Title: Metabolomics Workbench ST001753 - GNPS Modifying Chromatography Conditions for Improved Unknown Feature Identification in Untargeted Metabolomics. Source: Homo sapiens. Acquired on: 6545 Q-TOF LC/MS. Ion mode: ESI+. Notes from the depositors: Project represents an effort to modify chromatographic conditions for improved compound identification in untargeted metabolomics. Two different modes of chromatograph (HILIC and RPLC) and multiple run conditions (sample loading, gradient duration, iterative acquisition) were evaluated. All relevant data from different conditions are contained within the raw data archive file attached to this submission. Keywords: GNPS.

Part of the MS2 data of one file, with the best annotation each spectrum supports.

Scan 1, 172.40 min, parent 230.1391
42.033 ... 39 = C2H4N+; 66.032 ... 18; 82.065 ... 71 = C5H8N+; 107.059 ... 152 = C6H7N2+; 121.100 ... 33; 124.086 ... 451 = C6H10N3+; 148.086 ... 158 = C8H10N3+ (C4H6N2 lost); 149.086 ... 127; 150.087 ... 47; 172.087 ... 18 = C10H10N3+ (C2H6N2 lost); 189.115 ... 107; 230.139 ... 1000 = C12H16N5+ (precursor)
Result: Ion formula C12H16N5+; adduct and structure open. Likely class: Diazines.

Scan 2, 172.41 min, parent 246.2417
43.055 ... 234 = C3H7+; 57.070 ... 321 = C4H9+; 62.057 ... 89; 88.075 ... 492; 88.113 ... 22; 106.086 ... 366; 124.087 ... 131; 212.230 ... 177; 228.187 ... 100; 228.230 ... 71 = C14H30NO+ (H2O lost); 246.244 ... 1000 = C14H32NO2+ (precursor)
Result: Ion formula C14H32NO2+; adduct and structure open.

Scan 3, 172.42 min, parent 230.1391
41.919 ... 13; 42.034 ... 92 = C2H4N+; 43.054 ... 64 = C3H7+; 58.030 ... 38; 58.065 ... 57 = C3H8N+; 59.059 ... 53; 66.032 ... 19; 82.066 ... 37 = C5H8N+; 83.060 ... 42 = C4H7N2+; 107.059 ... 208; 124.087 ... 418 = C6H10N3+; 124.125 ... 13; 131.057 ... 16; 148.086 ... 107 = C8H10N3+ (C4H6N2 lost); 149.079 ... 68; 172.091 ... 74; 189.113 ... 99 = C10H13N4+ (C2H3N lost); 230.139 ... 1000 = C12H16N5+ (precursor)
Result: Ion formula C12H16N5+; adduct and structure open. Likely class: Diazines.

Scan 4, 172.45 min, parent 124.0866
42.034 ... 667 = C2H4N+ (C4H6N2 lost); 43.018 ... 35; 66.034 ... 53 = C4H4N+ (C2H6N2 lost); 79.054 ... 56; 83.020 ... 23; 83.061 ... 493 = C4H7N2+ (C2H3N lost); 106.063 ... 31; 107.061 ... 117 = C6H7N2+ (NH3 lost); 108.045 ... 42; 124.088 ... 1000 = C6H10N3+ (precursor)
Result: Ion formula C6H10N3+; adduct and structure open. May be an in-source fragment.

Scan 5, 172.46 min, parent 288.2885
57.069 ... 67 = C4H9+; 69.069 ... 58 = C5H9+; 71.085 ... 268 = C5H11+; 72.081 ... 120 = C4H10N+; 85.103 ... 124; 97.064 ... 48 = C6H9O+; 106.086 ... 340 = C4H12NO2+; 109.101 ... 22 = C8H13+; 116.066 ... 26; 127.087 ... 24; 187.078 ... 48; 189.069 ... 94; 199.130 ... 81; 231.118 ... 115; 260.214 ... 46; 288.289 ... 1000 = C17H38NO2+ (precursor)
Result: Ion formula C17H38NO2+; adduct and structure open.
Candidates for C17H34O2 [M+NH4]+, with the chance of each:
- Methyl hexadecanoate, CCCCCCCCCCCCCCCC(=O)OC, p=30%
- FA 17:0, CCCCCCCCCCCCCCCCC(=O)O, p=3%
- something else, p=67%

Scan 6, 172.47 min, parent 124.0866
42.034 ... 679 = C2H4N+ (C4H6N2 lost); 66.033 ... 38 = C4H4N+ (C2H6N2 lost); 80.048 ... 50 = C5H6N+ (CH4N2 lost); 83.061 ... 844 = C4H7N2+ (C2H3N lost); 97.065 ... 49; 106.063 ... 28; 107.060 ... 112 = C6H7N2+ (NH3 lost); 124.087 ... 1000 = C6H10N3+ (precursor)
Result: Ion formula C6H10N3+; adduct and structure open. May be an in-source fragment.

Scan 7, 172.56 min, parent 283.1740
43.018 ... 52 = C2H3O+; 45.034 ... 1000 = C2H5O+; 83.085 ... 87 = C6H11+; 89.059 ... 372 = C4H9O2+ (*CCOCCO); 95.084 ... 45 = C7H11+; 133.088 ... 52; 177.088 ... 183; 239.146 ... 51
Result: Hexaethylene glycol, OCCOCCOCCOCCOCCOCCO; C12H26O7, [M+H]+. No standard was run. Likely class: Organooxygen compounds.
Candidates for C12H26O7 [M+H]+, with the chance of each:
- Hexaethylene glycol, OCCOCCOCCOCCOCCOCCO, p=95%
- something else, p=5%

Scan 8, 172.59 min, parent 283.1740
45.034 ... 1000 = C2H5O+; 57.033 ... 41 = C3H5O+; 89.060 ... 436 = C4H9O2+ (*CCOCCO); 90.063 ... 51; 133.084 ... 93; 177.090 ... 176
Result: Hexaethylene glycol, OCCOCCOCCOCCOCCOCCO; C12H26O7, [M+H]+. No standard was run. Likely class: Organooxygen compounds.
Candidates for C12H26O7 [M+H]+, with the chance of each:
- Hexaethylene glycol, OCCOCCOCCOCCOCCOCCO, p=96%
- something else, p=4%

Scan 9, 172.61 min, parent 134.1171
64.928 ... 159; 86.096 ... 1000 = C5H12N+ (CH4O2 lost); 105.953 ... 34; 107.061 ... 107; 116.106 ... 56 = C6H14NO+ (H2O lost); 117.112 ... 49; 132.077 ... 41
Result: Likely formula C6H15NO2 ([M+H]+, ion C6H16NO2+).

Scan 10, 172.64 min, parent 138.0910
41.038 ... 40 = C3H5+ (C5H7NO lost); 42.034 ... 14; 43.019 ... 109; 65.038 ... 50 = C5H5+ (C3H7NO lost); 68.050 ... 18 = C4H6N+ (C4H6O lost); 77.037 ... 19; 81.057 ... 48; 91.053 ... 17; 94.066 ... 72 = C6H8N+ (C2H4O lost); 95.072 ... 70; 108.082 ... 22 = C7H10N+ (CH2O lost); 121.089 ... 401 = C8H11N+•; 122.059 ... 16; 138.091 ... 1000 = C8H12NO+ (precursor)
Result: Ion formula C8H12NO+; adduct and structure open.
Candidates, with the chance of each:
- 2,4,6-Trimethylpyridine 1-oxide, Cc1cc(C)[n+]([O-])c(C)c1 as [M+H]+, p=17%
- 1-hydroxy-3,4,5-trimethylpyridin-1-ium, Cc1c[n+](O)cc(C)c1C as [M]+, p=9%
- 1-hydroxy-2,3,4-trimethylpyridin-1-ium, Cc1cc[n+](O)c(C)c1C as [M]+, p=9%
- 1-hydroxy-2,3,6-trimethylpyridin-1-ium, Cc1ccc(C)[n+](O)c1C as [M]+, p=8%
- 2,4,5-trimethyl-1-oxidopyridin-1-ium, Cc1cc(C)[n+]([O-])cc1C as [M+H]+, p=4%
- something else, p=53%

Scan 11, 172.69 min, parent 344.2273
45.034 ... 408 = C2H5O+; 45.044 ... 130; 57.069 ... 68 = C4H9+; 87.044 ... 33; 89.060 ... 1000 = C4H9O2+ (*CCOCCO); 133.086 ... 377 = C6H13O3+ (*CCOCCOCCO); 177.111 ... 153 = C8H17O4+ (*CCOCCOCCOCCO); 210.182 ... 60; 299.244 ... 33; 302.232 ... 58; 327.194 ... 72; 344.223 ... 36
Result: heptaethylene glycol, OCCOCCOCCOCCOCCOCCOCCO; C14H30O8, [M+NH4]+. No standard was run. Likely class: Organooxygen compounds.
Candidates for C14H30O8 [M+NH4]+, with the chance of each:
- heptaethylene glycol, OCCOCCOCCOCCOCCOCCOCCO, p=97%
- something else, p=3%

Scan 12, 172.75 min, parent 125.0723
42.034 ... 1000 = C2H4N+ (C4H5NO lost); 67.027 ... 88; 84.045 ... 445 = C4H6NO+ (C2H3N lost); 125.071 ... 281 = C6H9N2O+ (precursor)
Result: Ion formula C6H9N2O+; adduct and structure open.

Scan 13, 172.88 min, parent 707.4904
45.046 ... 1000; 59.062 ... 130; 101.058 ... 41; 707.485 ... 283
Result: No confident match or formula.

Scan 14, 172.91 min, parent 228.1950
55.055 ... 1000 = C4H7+; 67.054 ... 121 = C5H7+; 69.069 ... 165 = C5H9+; 71.087 ... 181; 81.070 ... 715 = C6H9+; 83.086 ... 329 = C6H11+; 84.086 ... 195; 93.048 ... 50; 93.069 ... 521 = C7H9+; 95.085 ... 489 = C7H11+; 97.100 ... 107; 105.067 ... 453; 109.100 ... 559 = C8H13+; 121.098 ... 107; 127.075 ... 109 = C7H11O2+; 133.101 ... 179 = C10H13+ (C3H13NO2 lost)
Result: Ion formula C13H26NO2+; adduct and structure open.

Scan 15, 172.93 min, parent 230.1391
42.034 ... 66 = C2H4N+; 58.066 ... 12; 67.041 ... 35; 82.065 ... 138 = C5H8N+; 83.061 ... 54 = C4H7N2+; 97.101 ... 27 = C7H13+; 107.060 ... 147 = C6H7N2+; 109.064 ... 11; 124.087 ... 305 = C6H10N3+; 137.093 ... 25; 148.086 ... 157 = C8H10N3+ (C4H6N2 lost); 149.081 ... 58; 172.083 ... 43; 189.112 ... 27; 212.239 ... 35; 214.156 ... 39; 230.139 ... 1000 = C12H16N5+ (precursor)
Result: Ion formula C12H16N5+; adduct and structure open. Likely class: Diazines.

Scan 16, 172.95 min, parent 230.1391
42.035 ... 107 = C2H4N+; 44.051 ... 95; 44.074 ... 7; 57.069 ... 7; 58.066 ... 10 = C3H8N+; 81.070 ... 61 = C6H9+; 82.065 ... 114 = C5H8N+; 107.060 ... 113 = C6H7N2+; 107.089 ... 7; 124.086 ... 228 = C6H10N3+; 148.086 ... 169 = C8H10N3+ (C4H6N2 lost); 172.086 ... 74 = C10H10N3+ (C2H6N2 lost); 189.114 ... 118 = C10H13N4+ (C2H3N lost); 213.063 ... 42; 230.139 ... 1000 = C12H16N5+ (precursor)
Result: Ion formula C12H16N5+; adduct and structure open. Likely class: Diazines.

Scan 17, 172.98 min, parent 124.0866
42.034 ... 871 = C2H4N+ (C4H6N2 lost); 66.034 ... 121 = C4H4N+ (C2H6N2 lost); 79.054 ... 61; 83.061 ... 730 = C4H7N2+ (C2H3N lost); 96.080 ... 34; 107.059 ... 110 = C6H7N2+ (NH3 lost); 124.087 ... 1000 = C6H10N3+ (precursor)
Result: Ion formula C6H10N3+; adduct and structure open. May be an in-source fragment.

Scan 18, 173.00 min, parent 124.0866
42.035 ... 862 = C2H4N+ (C4H6N2 lost); 66.034 ... 58 = C4H4N+ (C2H6N2 lost); 68.059 ... 34; 83.060 ... 556 = C4H7N2+ (C2H3N lost); 106.064 ... 39; 107.071 ... 31; 124.087 ... 1000 = C6H10N3+ (precursor)
Result: Ion formula C6H10N3+; adduct and structure open.

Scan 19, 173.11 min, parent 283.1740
45.034 ... 1000 = C2H5O+; 89.059 ... 402 = C4H9O2+ (*CCOCCO); 111.080 ... 44 = C7H11O+; 133.087 ... 89 = C6H13O3+ (*CCOCCOCCO); 161.094 ... 57; 177.086 ... 176
Result: Hexaethylene glycol, OCCOCCOCCOCCOCCOCCO; C12H26O7, [M+H]+. No standard was run. Likely class: Organooxygen compounds.
Candidates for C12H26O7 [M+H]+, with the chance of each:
- Hexaethylene glycol, OCCOCCOCCOCCOCCOCCO, p=96%
- something else, p=4%

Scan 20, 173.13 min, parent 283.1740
43.018 ... 80 = C2H3O+; 45.034 ... 1000 = C2H5O+; 57.069 ... 32; 73.038 ... 43; 83.086 ... 36; 89.060 ... 632 = C4H9O2+ (*CCOCCO); 133.085 ... 126 = C6H13O3+ (*CCOCCOCCO); 159.084 ... 41; 177.087 ... 190; 188.107 ... 38; 213.204 ... 71
Result: Hexaethylene glycol, OCCOCCOCCOCCOCCOCCO; C12H26O7, [M+H]+. No standard was run. Likely class: Organooxygen compounds.
Candidates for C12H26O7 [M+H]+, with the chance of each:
- Hexaethylene glycol, OCCOCCOCCOCCOCCOCCO, p=95%
- something else, p=5%
